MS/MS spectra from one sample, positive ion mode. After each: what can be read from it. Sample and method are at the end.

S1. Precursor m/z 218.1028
**large (over 25%)** 158.0812 [C7H12NO3+ loss of C2H4O2] 87.0446 [C4H7O2+]
**small (up to 25%)** 173.0830 172.9540 172.0970 [C8H14NO3+ loss of CH2O2] 159.0864 155.0725 145.1026 144.1037 112.0768 111.0460 101.0599 [C5H9O2+] 95.0507 86.0615 83.0502 81.0710
Assignment: Likely formula C9H15NO5 ([M+H]+, ion C9H16NO5+). Class: Carboxylic acids and derivatives. Estimated probability 0.98. Retention 4.5 min.
Chance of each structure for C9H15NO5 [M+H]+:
  2-[2-acetyloxyethyl(formyl)amino]ethyl acetate, CC(=O)OCCN(C=O)CCOC(C)=O (0.11)
  none of these (0.89)

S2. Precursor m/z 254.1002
**large (over 25%)** 172.0968 [C8H14NO3+ loss of C2H3NaO2] 87.0446 [C4H7O2+]
**small (up to 25%)** 254.1042 250.9422 232.9280 195.1382 194.0788 [C8H13NNaO3+ loss of C2H4O2] 186.1127 [C9H16NO3+ loss of CHNaO2] 173.1004 137.0981 121.1022 109.1027 107.0867 101.0613 95.0870 86.0615 81.0712
Assignment: Likely formula C10H17NO5 ([M+Na]+, ion C10H17NNaO5+). Class: Carboxylic acids and derivatives. Another ion of the same compound would help confirm this. Estimated probability 0.91. Retention 4.5 min.

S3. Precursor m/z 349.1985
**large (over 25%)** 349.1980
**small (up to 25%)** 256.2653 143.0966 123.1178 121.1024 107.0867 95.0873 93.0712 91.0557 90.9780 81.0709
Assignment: Not annotated. Retention 4.5 min.

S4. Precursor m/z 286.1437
**large (over 25%)** 286.1436 [C17H20NO3+ precursor] 201.0546 [C12H9O3+ (*C(=O)C=CC=Cc1ccc2c(c1)OCO2)]
**small (up to 25%)** 202.0579 173.0597 [C11H9O2+ (*C=CC=Cc1ccc2c(c1)OCO2)] 171.0440 [C11H7O2+] 143.0491 [C10H7O+] 135.0441 [C8H7O2+] 115.0544 [C9H7+] 112.0760 [C6H10NO+ (*C(=O)N1CCCCC1)] 86.0970 [C5H12N+ (*N1CCCCC1)] 84.0813 [C5H10N+ tetrahydropyridinium (piperidine type)]
Assignment: Neutral formula C17H19NO3 ([M+H]+); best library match Piperine, SMILES O=C(C=CC=Cc1ccc2c(c1)OCO2)N1CCCCC1. Belongs to Alkaloids and derivatives. Retention 4.7 min.

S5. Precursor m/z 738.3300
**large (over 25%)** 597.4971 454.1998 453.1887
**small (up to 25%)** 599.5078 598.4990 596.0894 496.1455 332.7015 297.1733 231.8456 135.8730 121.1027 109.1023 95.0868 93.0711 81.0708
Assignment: Unassigned. Retention 4.7 min.

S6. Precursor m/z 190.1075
**large (over 25%)** 130.0863 [C6H12NO2+ loss of C2H4O2] 87.0446 [C4H7O2+]
**small (up to 25%)** 190.1074 [C8H16NO4+ precursor] 173.1327 167.9794 139.9822 135.0823 133.0666 131.0905 128.0195 121.1031 116.9675 105.9633 101.0604 88.0763 [C4H10NO+] 88.0480 86.0615
Assignment: The ion is C8H16NO4+. Class: Carboxylic acids and derivatives. Estimated probability 1.00. Retention 4.7 min.

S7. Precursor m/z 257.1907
**large (over 25%)** 257.1897 [C18H25O+ precursor] 199.1478 [C15H19+ loss of C3H6O] 135.0806 [C9H11O+] 121.1013 [C9H13+] 93.0713
**small (up to 25%)** 239.1791 [C18H23+ loss of H2O] 223.1697 215.1821 213.1669 183.1198 173.1349 159.1186 157.1011 [C12H13+] 145.1012 [C11H13+] 143.0857 [C11H11+] 137.0981 133.1028 131.0870 122.1062 119.0856 [C9H11+] 109.1015 [C8H13+] 109.0664 107.0861 [C8H11+] 105.0702 [C8H9+] 95.0860 [C7H11+] 95.0505 91.0555 81.0712
Assignment: The ion is C18H25O+. Class: Prenol lipids. Estimated probability 1.00. Retention 4.7 min.

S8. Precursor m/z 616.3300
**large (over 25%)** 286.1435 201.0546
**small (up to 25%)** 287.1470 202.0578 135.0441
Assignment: No annotation. Retention 4.7 min.

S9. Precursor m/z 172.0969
**large (over 25%)** 87.0446 [C4H7O2+ loss of C4H7NO]
**small (up to 25%)** 172.0967 [C8H14NO3+ precursor] 156.0438 155.0703 147.0384 138.0331 128.1435 111.0442 100.1124 [C6H14N+ loss of C2O3] 89.0714 88.0479 86.0606
Assignment: The ion is C8H14NO3+. Estimated probability 0.99. Retention 4.8 min.

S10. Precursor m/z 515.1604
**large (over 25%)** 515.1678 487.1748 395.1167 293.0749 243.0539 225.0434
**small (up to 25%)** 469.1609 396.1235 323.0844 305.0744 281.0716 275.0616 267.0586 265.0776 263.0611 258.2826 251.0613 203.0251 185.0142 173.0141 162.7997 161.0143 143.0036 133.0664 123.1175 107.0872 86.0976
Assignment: No confident match or formula. Retention 4.6 min.

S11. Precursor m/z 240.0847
**large (over 25%)** 209.0595 172.0968 [C8H14NO3+ loss of CHNaO2] 87.0446 [C4H7O2+]
**small (up to 25%)** 240.0877 223.1731 221.0991 210.0666 205.1611 200.2401 195.1245 187.1492 173.1006 161.0616 158.0811 [C7H12NO3+ loss of C2H3NaO2] 123.1178 121.1027 107.0867 [C8H11+] 95.0869 93.0711 89.0609 86.0614 85.0658 81.0708
Assignment: Likely formula C9H15NO5 ([M+Na]+, ion C9H15NNaO5+). Class: Carboxylic acids and derivatives. Another ion of the same compound would help confirm this. Estimated probability 0.92. Retention 4.6 min.

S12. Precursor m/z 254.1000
**large (over 25%)** 172.0967 [C8H14NO3+ loss of C2H3NaO2] 87.0446 [C4H7O2+]
**small (up to 25%)** 254.1040 250.9420 237.1888 232.9285 195.1409 194.0822 [C10H12NO3+ loss of H5NaO2] 186.1127 [C9H16NO3+ loss of CHNaO2] 173.1002 121.1026 109.1025 107.0870 101.0613 95.0860 [C7H11+] 93.0713 88.0487 86.0613 81.0711
Assignment: Likely formula C10H17NO5 ([M+Na]+, ion C10H17NNaO5+). Class: Carboxylic acids and derivatives. Another ion of the same compound would help confirm this. Estimated probability 0.91. Retention 4.7 min.

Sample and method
Sample origin: Zea mays
MS platform: Q-Exactive
Study design: Untargeted LC-MS/MS metabolomics of maize plants, with healthy and infected groups and a set of tissue-type samples. The design appears to compare healthy with infected plants.
Health: infected
Method: Q-Exactive LC-MS/MS
Title: 3D-Maize I
Accession: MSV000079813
